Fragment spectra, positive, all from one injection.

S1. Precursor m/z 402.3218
57.0704 62 C4H9+
69.0339 197 C4H5O+
71.0859 92 C5H11+
109.1013 10
115.0392 999 C5H7O3+
116.0425 44
133.0498 20
161.0447 233 C6H9O5+
162.0480 13
211.0755 35
255.1019 55
273.1700 25
Identity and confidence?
The ion is C22H44NO5+. RT = 407 s

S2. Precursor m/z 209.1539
59.0371 220
67.0546 424 C5H7+
79.0545 204 C6H7+
81.0701 999 C6H9+
93.0700 341 C7H9+
95.0857 881 C7H11+
107.0857 366 C8H11+
109.1014 191 C8H13+
131.0857 318 C10H11+ loss of C3H10O2
149.1327 214 C11H17+ loss of C2H4O2
168.0770 195
173.1327 530 C13H17+ loss of 2 H2O
191.1432 220 C13H19O+ loss of H2O
209.1538 412 C13H21O2+ precursor
Best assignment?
The ion is C13H21O2+. RT = 400 s

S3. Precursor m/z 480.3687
57.0704 108 C4H9+
71.0859 72 C5H11+
89.0599 192
107.0493 999 C7H7O+
108.0526 88
133.0862 82
149.0600 775 C9H9O2+
150.0634 79
163.1120 50 C11H15O+
167.0705 154 C9H11O3+
219.1747 208 C15H23O+
221.0812 124 C12H13O4+
239.0917 337 C12H15O5+
351.2171 146 C20H31O5+
What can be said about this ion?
Likely formula C28H46O5 ([M+NH4]+, ion C28H50NO5+). RT = 421 s

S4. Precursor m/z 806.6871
57.0705 518 C4H9+
67.0547 630 C5H7+
69.0703 406 C5H9+
71.0860 425 C5H11+
81.0702 892 C6H9+
83.0858 411 C6H11+
86.0967 250
93.0701 295 C7H9+
95.0857 999 C7H11+
97.1014 248 C7H13+
109.1014 539 C8H13+
121.1013 300 C9H13+
135.1170 350 C10H15+
146.9821 576
Best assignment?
The ion is C49H92NO7+. Likely class: Glycerolipids. RT = 419 s

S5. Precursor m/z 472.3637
57.0704 58 C4H9+
71.0859 69 C5H11+
79.0545 38
81.0701 40
97.0649 31
107.0493 47 C7H7O+
125.0599 284 C7H9O2+
126.0632 20
135.0442 148 C8H7O2+
153.0548 693 C8H9O3+
154.0582 62
171.0654 999 C8H11O4+
172.0687 80
361.1932 16
Best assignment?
Likely formula C26H46O6 ([M+NH4]+, ion C26H50NO6+). RT = 435 s

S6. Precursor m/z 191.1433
79.0546 184 C6H7+
81.0702 234 C6H9+
91.0544 123 C7H7+
93.0701 342 C7H9+ loss of C6H10O
95.0856 236 C7H11+ loss of C6H8O
105.0701 118 C8H9+ loss of C5H10O
107.0857 327 C8H11+ loss of C5H8O
131.0857 358 C10H11+ loss of C3H8O
145.1014 113 C11H13+ loss of C2H6O
147.1170 292 C11H15+ loss of C2H4O
149.0963 130 C10H13O+ loss of C3H6
173.1328 954 C13H17+ loss of H2O
174.1359 170
191.1432 999 C13H19O+ precursor
Identity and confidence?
The ion is C13H19O+. RT = 394 s

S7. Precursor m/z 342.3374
57.0704 42 C4H9+
58.0657 766 C3H8N+
71.0859 38 C5H11+
76.0760 999 C3H10NO+
77.0793 25
85.1013 25 C6H13+
95.0857 37 C7H11+
105.0337 154
109.1013 27 C8H13+
163.0756 225
324.3265 120 C21H42NO+ loss of H2O
325.3101 37 C21H41O2+ loss of NH3
325.3297 29
342.3372 131 C21H44NO2+ precursor
Identity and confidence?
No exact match. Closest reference: Lauric isopropanolamide, CCCCCCCCCCCC(=O)NCC(C)O ([M+H]+ 258.2428), shifted by +84.0939 (+C6H12). Likely C21H43NO2, observed as [M+H]+. Most simply C6H12 more (longer chain), position undetermined. The link is tentative. RT = 400 s

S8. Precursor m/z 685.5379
57.0704 891 C4H9+
59.0497 142 C3H7O+
67.0547 496 C5H7+
69.0704 241 C5H9+
71.0859 747 C5H11+
81.0702 999 C6H9+
83.0858 249 C6H11+
85.1014 396 C6H13+
93.0700 166 C7H9+
95.0857 979 C7H11+
107.0856 171 C8H11+
109.1014 296 C8H13+
155.1432 232 C10H19O+
383.3163 163 C23H43O4+
What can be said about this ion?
Likely formula C41H74O6 ([M+Na]+, ion C41H74NaO6+). Likely class: Glycerolipids. RT = 382 s

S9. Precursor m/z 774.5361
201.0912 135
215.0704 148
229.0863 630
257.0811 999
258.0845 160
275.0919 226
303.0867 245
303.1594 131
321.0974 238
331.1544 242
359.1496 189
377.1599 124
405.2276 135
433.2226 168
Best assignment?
Not annotated. RT = 448 s

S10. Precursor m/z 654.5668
57.0704 819 C4H9+
67.0546 501 C5H7+
69.0703 310 C5H9+
71.0859 793 C5H11+
81.0701 641 C6H9+
85.1013 383 C6H13+
93.0700 333 C7H9+
95.0856 999 C7H11+
107.0856 354 C8H11+
109.1013 482 C8H13+
135.1169 512 C10H15+
292.1547 398
409.3316 358 C25H45O4+
467.4103 324 C29H55O4+
What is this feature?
The ion is C39H76NO6+. Likely class: Glycerolipids. RT = 440 s

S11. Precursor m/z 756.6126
57.0705 954 C4H9+
67.0547 445 C5H7+
69.0703 237 C5H9+
71.0859 799 C5H11+
81.0701 810 C6H9+
83.0858 316 C6H11+
85.1014 455 C6H13+
93.0701 218 C7H9+
95.0857 999 C7H11+
97.1014 199 C7H13+
109.1014 535 C8H13+
155.1434 214 C10H19O+
323.1129 301
411.3474 498 C25H47O4+
Best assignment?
The ion is C45H83NNaO6+. Another ion of the same compound would help confirm this. RT = 427 s

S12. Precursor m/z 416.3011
57.0704 25
71.0859 32
79.0545 18
81.0701 22
107.0493 14
125.0599 93 C7H9O2+
135.0442 50 C8H7O2+
153.0548 999 C8H9O3+
154.0581 88
171.0653 461 C8H11O4+
172.0686 43
227.1281 216 C12H19O4+
228.1315 29
283.1907 36
Annotation?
The ion is C22H42NO6+. RT = 388 s

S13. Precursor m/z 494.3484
117.0701 19
181.1013 73 C14H13+
183.1171 75 C14H15+
199.1119 36
209.0963 19
211.0756 350 C14H11O2+
212.0790 57
227.1070 65 C15H15O2+
245.1175 30
255.1019 999 C16H15O3+
256.1053 166
273.1125 18
329.1751 105
330.1786 24
What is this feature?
Likely formula C28H44O6 ([M+NH4]+, ion C28H48NO6+). RT = 411 s

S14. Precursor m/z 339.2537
57.0704 52 C4H9+
71.0859 50 C5H11+
79.0545 53 C6H7+
81.0701 72 C6H9+
97.0649 24
125.0599 140 C7H9O2+
135.0442 57 C8H7O2+
153.0548 999 C8H9O3+
154.0581 92
171.0654 387 C8H11O4+
172.0687 28
172.9908 27
187.0067 24
191.0012 44
Identity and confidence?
Likely formula C20H34O4 ([M+H]+, ion C20H35O4+). RT = 388 s

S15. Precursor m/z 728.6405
57.0704 720 C4H9+
67.0547 395 C5H7+
69.0702 268 C5H9+
71.0859 690 C5H11+
81.0702 558 C6H9+
83.0858 337 C6H11+
85.1014 411 C6H13+
95.0857 999 C7H11+
97.1013 237 C7H13+
109.1014 555 C8H13+
135.1171 169 C10H15+
439.3784 451 C27H51O4+
467.4106 233 C29H55O4+
495.4406 169 C31H59O4+
Best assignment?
Tentative composition C43H86NO7+. Another ion of the same compound would help confirm this. RT = 435 s

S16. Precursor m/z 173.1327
57.0705 24
79.0546 33 C6H7+ loss of C7H10
81.0701 42 C6H9+ loss of C7H8
91.0543 98 C7H7+ loss of C6H10
93.0700 47 C7H9+ loss of C6H8
100.1122 118
105.0700 73 C8H9+ loss of C5H8
117.0701 116 C9H9+ loss of C4H8
119.0858 52 C9H11+ loss of C4H6
128.1436 61
131.0858 657 C10H11+ loss of C3H6
132.0892 67
145.1015 131 C11H13+ loss of C2H4
173.1328 999 C13H17+ precursor
Annotation?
The ion is C13H17+. RT = 395 s

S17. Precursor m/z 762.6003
57.0704 79 C4H9+
60.0813 29
67.0547 42 C5H7+
71.0859 67 C5H11+
81.0702 77 C6H9+
85.1014 33
86.0966 135 C5H12N+
93.0700 37
95.0856 104 C7H11+
109.1013 35
125.0001 59 C2H6O4P+
184.0735 999 C5H15NO4P+
185.0770 51
467.4105 28
Best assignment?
Level 3: PC 34:0 | C42H84NO8P | [M+H]+. RT = 427 s

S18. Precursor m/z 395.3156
57.0705 86 C4H9+
71.0860 113 C5H11+
79.0545 73 C6H7+
81.0702 92 C6H9+
89.0599 103
97.0649 53 C6H9O+
125.0600 336 C7H9O2+
133.0863 59
135.0442 122 C8H7O2+
153.0549 999 C8H9O3+
154.0583 69
171.0654 893 C8H11O4+
172.0687 106
195.1228 121
What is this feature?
Likely formula C24H42O4 ([M+H]+, ion C24H43O4+). RT = 431 s

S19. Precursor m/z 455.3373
57.0704 85 C4H9+
71.0859 109 C5H11+
79.0545 74 C6H7+
81.0701 102 C6H9+
97.0285 119 C5H5O2+
97.0650 78 C6H9O+
107.0493 51 C7H7O+
109.0650 37
125.0599 240 C7H9O2+
135.0442 54 C8H7O2+
153.0549 456 C8H9O3+
155.0706 36
171.0654 999 C8H11O4+
172.0688 88
Which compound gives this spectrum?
The ion is C26H47O6+. Another ion of the same compound would help confirm this. RT = 436 s

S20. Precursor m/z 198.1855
55.0548 392 C4H7+
69.0703 366 C5H9+
81.0702 404 C6H9+
83.0858 897 C6H11+
86.0603 389 C4H8NO+
97.1013 589 C7H13+
100.0758 443 C5H10NO+ loss of C7H14
107.0857 393 C8H11+ loss of C4H13NO
114.0916 381 C6H12NO+ loss of C6H12
128.1072 603 C7H14NO+ loss of C5H10
156.1386 347 C9H18NO+ loss of C3H6
163.1484 999 C12H19+ loss of H2O + NH3
181.1589 503 C12H21O+ loss of NH3
198.1854 750 C12H24NO+ precursor
What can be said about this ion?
The ion is C12H24NO+. RT = 397 s

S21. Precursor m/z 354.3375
55.0548 343 C4H7+
57.0704 433 C4H9+
67.0546 358 C5H7+
69.0703 866 C5H9+
71.0859 366 C5H11+
81.0701 775 C6H9+
83.0858 975 C6H11+
95.0857 999 C7H11+
97.1013 956 C7H13+
109.1013 610 C8H13+
111.1170 449 C8H15+
121.1014 340 C9H13+
123.1170 306 C9H15+
319.3001 345 C22H39O+ loss of H2O + NH3
Annotation?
Level 3: related to FA 22:1 amide, with +O (+15.9949 Da). That gives C22H43NO2 ([M+H]+). The formula is firmer than the structure. RT = 381 s

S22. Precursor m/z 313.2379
53.0392 13
57.0705 102 C4H9+
71.0860 86 C5H11+
81.0337 18
99.0442 554 C5H7O2+
100.0476 37
105.0337 17
127.0392 999 C6H7O3+
128.0426 72
145.0499 43 C6H9O4+
149.0600 129 C9H9O2+
183.1019 96 C10H15O3+
201.1124 18
Best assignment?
Likely formula C18H32O4 ([M+H]+, ion C18H33O4+). Likely class: Fatty Acyls. RT = 393 s

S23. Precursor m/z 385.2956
57.0704 99 C4H9+
69.0339 235 C4H5O+
69.0703 14 C5H9+
71.0859 88 C5H11+
81.0702 16 C6H9+
83.0857 14 C6H11+
95.0857 21 C7H11+
97.1013 17 C7H13+
109.1015 20 C8H13+
115.0392 999 C5H7O3+
116.0425 57
133.0497 13 C5H9O4+
161.0447 150
338.3423 12
Best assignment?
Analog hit: aminoadipic acid-C17:0 | CCCCCCCCCCCCCCCCC(=O)NC(CCCC(=O)O)C(=O)O | [M+H]+ | delta -29.0265 | -CH3N. Ion C22H41O5+, neutral C22H40O5. The scaffold is a hypothesis. RT = 414 s

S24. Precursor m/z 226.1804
67.0546 375 C5H7+
79.0545 238 C6H7+
81.0701 930 C6H9+
83.0857 317 C6H11+
93.0700 321 C7H9+
95.0856 999 C7H11+
107.0856 472 C8H11+
109.1013 333 C8H13+
131.0857 351 C10H11+ loss of C3H13NO2
153.0548 433
163.1483 229 C12H19+ loss of CH5NO2
173.1326 665 C13H17+ loss of 2 H2O + NH3
175.1483 304
226.1804 245 C13H24NO2+ precursor
Best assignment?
The ion is C13H24NO2+. RT = 388 s

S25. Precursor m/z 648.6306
57.0704 20
79.0546 16
81.0702 23
82.0654 47 C5H8N+
83.0858 18
95.0856 18
107.0856 18
184.0734 27
252.2691 86 C17H34N+
264.2690 999 C18H34N+
265.2723 173
282.2796 106 C18H36NO+
283.2830 22
292.1543 21
What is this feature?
Level 3: Cer 18:1;O2/24:1 | C42H81NO3 | [M+H]+. Double-bond positions are not determined. RT = 414 s

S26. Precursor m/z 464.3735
57.0704 228 C4H9+
71.0859 262 C5H11+
121.1013 150 C9H13+
134.0966 89 C9H12N+
148.1123 137 C10H14N+
149.0964 118 C10H13O+
166.1229 249 C10H16NO+
167.1069 101 C10H15O2+
176.1073 306 C11H14NO+
194.1178 719 C11H16NO2+
195.1212 88
222.1128 999 C12H16NO3+
223.1164 115
240.1234 298 C12H18NO4+
Identity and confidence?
The ion is C28H50NO4+. Likely class: Fatty Acyls. RT = 438 s

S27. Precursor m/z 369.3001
57.0704 112 C4H9+
71.0859 152 C5H11+
81.0337 14
99.0442 422 C5H7O2+
100.0475 25
127.0391 999 C6H7O3+
128.0425 67
145.0497 128 C6H9O4+
Which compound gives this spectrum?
Likely formula C22H40O4 ([M+H]+, ion C22H41O4+). Likely class: Fatty Acyls. RT = 441 s

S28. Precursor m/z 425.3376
57.0704 84 C4H9+
71.0859 115 C5H11+
121.1013 65 C9H13+
148.1122 61 C10H14N+
149.0964 78 C10H13O+
166.1229 128 C10H16NO+
167.1069 62 C10H15O2+
176.1072 189 C11H14NO+
194.1178 553 C11H16NO2+
195.1211 59
222.1128 999 C12H16NO3+
223.1162 135
240.1233 352 C12H18NO4+
278.1752 72
Which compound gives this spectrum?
Likely formula C24H41NO4 ([M+NH4]+, ion C24H45N2O4+). RT = 385 s

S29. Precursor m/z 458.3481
57.0704 62 C4H9+
71.0859 75 C5H11+
109.0649 548 C7H9O+
137.0599 91 C8H9O2+
139.0391 64 C7H7O3+
141.0547 93 C7H9O3+
153.0548 89 C8H9O3+
157.0497 165 C7H9O4+
181.0497 999 C9H9O4+
182.0530 95
199.0602 155 C9H11O5+
255.1229 275
256.1263 39
311.1855 44
What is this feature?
The ion is C25H48NO6+. RT = 425 s

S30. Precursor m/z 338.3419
57.0704 32 C4H9+
69.0703 22 C5H9+
72.0448 61 C3H6NO+
74.0968 124 C4H12N+
83.0857 33 C6H11+
95.0857 23 C7H11+
97.1013 25 C7H13+
100.0758 226 C5H10NO+
109.1013 20 C8H13+
142.1227 38 C8H16NO+
156.1387 33 C9H18NO+
256.2639 147 C16H34NO+ loss of C6H10
257.2673 22
338.3421 999 C22H44NO+ precursor
What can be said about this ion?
Likely formula C22H43NO ([M+H]+, ion C22H44NO+). Likely class: Fatty Acyls. RT = 435 s

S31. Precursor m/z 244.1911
55.0548 252 C4H7+
67.0546 266 C5H7+
69.0703 323 C5H9+
81.0701 791 C6H9+
83.0857 650 C6H11+
93.0700 265 C7H9+
95.0856 456 C7H11+
97.0649 160 C6H9O+
97.1013 551 C7H13+
107.0856 420 C8H11+
121.1013 400 C9H13+
163.1483 999 C12H19+ loss of CH7NO3
181.1588 732 C12H21O+ loss of CH5NO2
226.1804 246 C13H24NO2+ loss of H2O
What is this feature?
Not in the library, but it fragments like Brassylic acid (O=C(O)CCCCCCCCCCCC(=O)O) offset by -0.9840 = +HN -O. So [M+H]+ of C13H25NO3. Probably O replaced by NH (such as acid to amide); the site is not known. The link is tentative. RT = 400 s

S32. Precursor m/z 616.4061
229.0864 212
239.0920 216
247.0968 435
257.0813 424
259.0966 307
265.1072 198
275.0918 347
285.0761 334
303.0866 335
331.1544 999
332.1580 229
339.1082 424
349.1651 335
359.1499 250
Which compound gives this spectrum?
Unassigned. RT = 399 s

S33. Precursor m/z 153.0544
55.0184 394 C3H3O+ loss of C5H6O2
69.0703 129 C5H9+ loss of C3O3
79.0545 999 C6H7+ loss of C2H2O3
81.0702 332 C6H9+ loss of C2O3
88.0043 133
93.0700 103
95.0493 80 C6H7O+ loss of C2H2O2
97.0650 537 C6H9O+ loss of C2O2
107.0493 287 C7H7O+ loss of CH2O2
111.0917 71
112.0871 184
125.0599 847 C7H9O2+ loss of CO
135.0442 94 C8H7O2+ loss of H2O
153.0549 680 C8H9O3+ precursor
Which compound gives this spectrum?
The ion is C8H9O3+. RT = 390 s

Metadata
Organism or sample type: Mus musculus
MS platform: Q Exactive
Study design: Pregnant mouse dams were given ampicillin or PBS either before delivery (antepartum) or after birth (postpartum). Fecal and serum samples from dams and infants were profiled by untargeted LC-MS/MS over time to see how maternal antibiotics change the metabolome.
Method: C18 positive mode DDA Q Exactive
Project: Maternal Infant Mouse Antibiotics
